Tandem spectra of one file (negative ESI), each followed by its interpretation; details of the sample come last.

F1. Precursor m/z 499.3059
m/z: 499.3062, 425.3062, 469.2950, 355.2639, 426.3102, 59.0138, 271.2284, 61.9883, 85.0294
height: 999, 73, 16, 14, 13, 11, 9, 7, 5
assignment: C30H43O6- precursor, C28H41O3- (C2H2O3 lost), C29H41O5- (CH2O lost), C24H35O2- (C6H8O4 lost), -, C2H3O2-, C16H31O3-, -, C4H5O2-
Interpretation: Composition C30H43O6-; not identified further. Estimated probability 0.98. CE 27.5.

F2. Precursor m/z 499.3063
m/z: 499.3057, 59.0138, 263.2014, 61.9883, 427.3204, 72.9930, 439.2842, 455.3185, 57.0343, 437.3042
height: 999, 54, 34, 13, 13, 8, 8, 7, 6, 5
assignment: C30H43O6- precursor, C2H3O2-, C17H27O2-, -, -, C2HO3-, C28H39O4- (C2H4O2 lost), C29H43O4- (CO2 lost), C3H5O-, -
Interpretation: Composition C30H43O6-; not identified further. Estimated probability 0.99. CE 27.5.

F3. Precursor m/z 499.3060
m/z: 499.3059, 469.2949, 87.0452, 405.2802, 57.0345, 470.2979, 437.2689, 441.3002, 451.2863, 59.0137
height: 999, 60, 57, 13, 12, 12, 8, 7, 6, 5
assignment: C30H43O6- precursor, C29H41O5- (CH2O lost), C4H7O2-, C28H37O2- (C2H6O4 lost), C3H5O-, -, C28H37O4- (C2H6O2 lost), C28H41O4- (C2H2O2 lost), C29H39O4- (CH4O2 lost), C2H3O2-
Interpretation: Composition C30H43O6-; not identified further. Estimated probability 0.99. CE 27.5.

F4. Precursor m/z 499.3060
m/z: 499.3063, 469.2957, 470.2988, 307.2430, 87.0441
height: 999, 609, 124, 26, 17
assignment: C30H43O6- precursor, C29H41O5- (CH2O lost), -, C23H31- (C7H12O6 lost), -
Interpretation: Composition C30H43O6-; not identified further. Estimated probability 0.99. CE 27.5.

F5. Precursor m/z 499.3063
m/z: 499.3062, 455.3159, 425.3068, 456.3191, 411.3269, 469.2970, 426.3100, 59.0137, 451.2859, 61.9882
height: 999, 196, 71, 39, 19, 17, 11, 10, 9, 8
assignment: C30H43O6- precursor, C29H43O4- (CO2 lost), C28H41O3- (C2H2O3 lost), -, C28H43O2- (C2O4 lost), C29H41O5- (CH2O lost), -, C2H3O2-, C29H39O4- (CH4O2 lost), -
Interpretation: Composition C30H43O6-; not identified further. Estimated probability 1.00. CE 27.5.
